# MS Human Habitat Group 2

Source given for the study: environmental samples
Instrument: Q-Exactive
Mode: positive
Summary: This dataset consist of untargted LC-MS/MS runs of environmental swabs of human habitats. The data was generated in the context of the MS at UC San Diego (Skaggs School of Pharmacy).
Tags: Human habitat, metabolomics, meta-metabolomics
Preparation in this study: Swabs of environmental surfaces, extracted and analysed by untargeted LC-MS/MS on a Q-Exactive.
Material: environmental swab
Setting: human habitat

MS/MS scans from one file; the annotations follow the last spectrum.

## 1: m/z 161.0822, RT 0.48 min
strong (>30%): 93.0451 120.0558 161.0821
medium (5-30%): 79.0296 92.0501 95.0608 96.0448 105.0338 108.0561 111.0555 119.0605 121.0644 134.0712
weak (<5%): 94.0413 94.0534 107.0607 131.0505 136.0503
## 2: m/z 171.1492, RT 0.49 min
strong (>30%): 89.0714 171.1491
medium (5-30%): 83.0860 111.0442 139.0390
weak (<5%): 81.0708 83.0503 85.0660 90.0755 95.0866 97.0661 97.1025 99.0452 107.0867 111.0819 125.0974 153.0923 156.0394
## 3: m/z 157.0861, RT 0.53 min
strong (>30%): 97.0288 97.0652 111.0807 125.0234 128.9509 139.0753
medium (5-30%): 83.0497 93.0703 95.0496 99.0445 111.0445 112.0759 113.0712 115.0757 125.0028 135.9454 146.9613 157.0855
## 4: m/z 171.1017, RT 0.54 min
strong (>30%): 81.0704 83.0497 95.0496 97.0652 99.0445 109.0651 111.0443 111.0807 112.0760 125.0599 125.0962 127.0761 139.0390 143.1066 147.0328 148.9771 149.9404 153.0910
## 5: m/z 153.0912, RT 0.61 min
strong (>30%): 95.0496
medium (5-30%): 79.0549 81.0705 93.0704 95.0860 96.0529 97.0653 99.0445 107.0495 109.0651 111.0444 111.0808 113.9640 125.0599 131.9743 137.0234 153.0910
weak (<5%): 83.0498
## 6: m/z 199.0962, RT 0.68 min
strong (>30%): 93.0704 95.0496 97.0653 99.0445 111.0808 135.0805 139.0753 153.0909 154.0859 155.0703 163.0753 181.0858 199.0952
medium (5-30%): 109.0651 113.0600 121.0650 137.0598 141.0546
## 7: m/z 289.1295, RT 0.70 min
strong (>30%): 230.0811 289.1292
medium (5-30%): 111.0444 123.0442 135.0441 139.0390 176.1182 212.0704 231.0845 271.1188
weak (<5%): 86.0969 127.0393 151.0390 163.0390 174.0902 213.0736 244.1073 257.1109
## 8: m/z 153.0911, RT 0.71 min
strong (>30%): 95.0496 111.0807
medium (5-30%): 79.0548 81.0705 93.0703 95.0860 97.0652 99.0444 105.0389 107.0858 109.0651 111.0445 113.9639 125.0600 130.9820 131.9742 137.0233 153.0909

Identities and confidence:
1 (161.0822): Ion formula C8H9N4+; adduct and structure open.
Fragment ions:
79.0296 C4H3N2+ (loss of C4H6N2)
92.0501 C6H6N+ (loss of C2H3N3)
93.0451 C5H5N2+ (loss of C3H4N2)
95.0608 C5H7N2+ (loss of C3H2N2)
107.0607 C6H7N2+ (loss of C2H2N2)
108.0561 C5H6N3+ (loss of C3H3N)
119.0605 C7H7N2+ (loss of CH2N2)
120.0558 C6H6N3+ (loss of C2H3N)
121.0644 C6H7N3+•
134.0712 C7H8N3+ (loss of HCN)
161.0821 C8H9N4+ precursor
2 (171.1492): Ion C9H19N2O+, likely [M+H]+ of C9H18N2O; structure open.
Fragment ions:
83.0860 C6H11+ (loss of C3H8N2O)
89.0714 C3H9N2O+ (loss of C6H10)
171.1491 C9H19N2O+ precursor
Structure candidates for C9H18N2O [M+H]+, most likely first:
3-Cyclohexyl-1,1-dimethylurea, CN(C)C(=O)NC1CCCCC1, p=25%
1-Cyclohexyl-3-ethylurea, CCNC(=O)NC1CCCCC1, p=5%
not listed, p=70%
3 (157.0861): Ion C8H13O3+, likely [M+H]+ of C8H12O3; structure open.
Fragment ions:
83.0497 C5H7O+ (loss of C3H6O2)
93.0703 C7H9+ (loss of CH2O2 + H2O)
95.0496 C6H7O+ (loss of C2H6O2)
97.0288 C5H5O2+ (loss of C3H8O)
97.0652 C6H9O+ (loss of C2H4O2)
99.0445 C5H7O2+ (loss of C3H6O)
111.0445 C6H7O2+ (loss of C2H6O)
111.0807 C7H11O+ (loss of CH2O2)
115.0757 C6H11O2+ (loss of C2H2O)
139.0753 C8H11O2+ (loss of H2O)
157.0855 C8H13O3+ precursor
4 (171.1017): Ion C9H15O3+, likely [M+H]+ of C9H14O3; structure open.
Fragment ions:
81.0704 C6H9+ (loss of C3H6O3)
83.0497 C5H7O+ (loss of C4H8O2)
95.0496 C6H7O+ (loss of C3H8O2)
97.0652 C6H9O+ (loss of C3H6O2)
99.0445 C5H7O2+ (loss of C4H8O)
109.0651 C7H9O+ (loss of C2H6O2)
111.0443 C6H7O2+ (loss of C3H8O)
111.0807 C7H11O+ (loss of C2H4O2)
125.0599 C7H9O2+ (loss of C2H6O)
127.0761 C7H11O2+ (loss of C2H4O)
143.1066 C8H15O2+ (loss of CO)
153.0910 C9H13O2+ (loss of H2O)
5 (153.0912): Ion formula C9H13O2+; adduct and structure open.
Fragment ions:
79.0549 C6H7+ (loss of C3H6O2)
81.0705 C6H9+ (loss of C3H4O2)
83.0498 C5H7O+ (loss of C4H6O)
93.0704 C7H9+ (loss of C2H4O2)
95.0496 C6H7O+ (loss of C3H6O)
95.0860 C7H11+ (loss of C2H2O2)
97.0653 C6H9O+ (loss of C3H4O)
99.0445 C5H7O2+ (loss of C4H6)
107.0495 C7H7O+ (loss of C2H6O)
109.0651 C7H9O+ (loss of C2H4O)
111.0444 C6H7O2+ (loss of C3H6)
111.0808 C7H11O+ (loss of C2H2O)
125.0599 C7H9O2+ (loss of C2H4)
153.0910 C9H13O2+ precursor
6 (199.0962): Ion formula C10H15O4+; adduct and structure open.
Fragment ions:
93.0704 C7H9+
95.0496 C6H7O+
97.0653 C6H9O+
99.0445 C5H7O2+
109.0651 C7H9O+ (loss of C3H6O3)
111.0808 C7H11O+ (loss of C3H4O3)
113.0600 C6H9O2+ (loss of C4H6O2)
121.0650 C8H9O+ (loss of C2H6O3)
137.0598 C8H9O2+ (loss of C2H6O2)
139.0753 C8H11O2+ (loss of C2H4O2)
141.0546 C7H9O3+ (loss of C3H6O)
153.0909 C9H13O2+ (loss of CH2O2)
155.0703 C8H11O3+ (loss of C2H4O)
163.0753 C10H11O2+ (loss of 2 H2O)
181.0858 C10H13O3+ (loss of H2O)
199.0952 C10H15O4+ precursor
7 (289.1295): Ion C14H17N4O3+, likely [M+H]+ of C14H16N4O3; structure open.
Fragment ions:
111.0444 C6H7O2+
123.0442 C7H7O2+
127.0393 C6H7O3+
135.0441 C8H7O2+
139.0390 C7H7O3+
151.0390 C8H7O3+
163.0390 C9H7O3+
176.1182 C10H14N3+
212.0704 C13H10NO2+ (loss of CH7N3O)
230.0811 C13H12NO3+ (loss of CH5N3)
271.1188 C14H15N4O2+ (loss of H2O)
289.1292 C14H17N4O3+ precursor
8 (153.0911): Ion formula C9H13O2+; adduct and structure open.
Fragment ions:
79.0548 C6H7+ (loss of C3H6O2)
81.0705 C6H9+ (loss of C3H4O2)
93.0703 C7H9+ (loss of C2H4O2)
95.0496 C6H7O+ (loss of C3H6O)
95.0860 C7H11+ (loss of C2H2O2)
97.0652 C6H9O+ (loss of C3H4O)
99.0444 C5H7O2+ (loss of C4H6)
107.0858 C8H11+ (loss of CH2O2)
109.0651 C7H9O+ (loss of C2H4O)
111.0445 C6H7O2+ (loss of C3H6)
111.0807 C7H11O+ (loss of C2H2O)
125.0600 C7H9O2+ (loss of C2H4)
153.0909 C9H13O2+ precursor
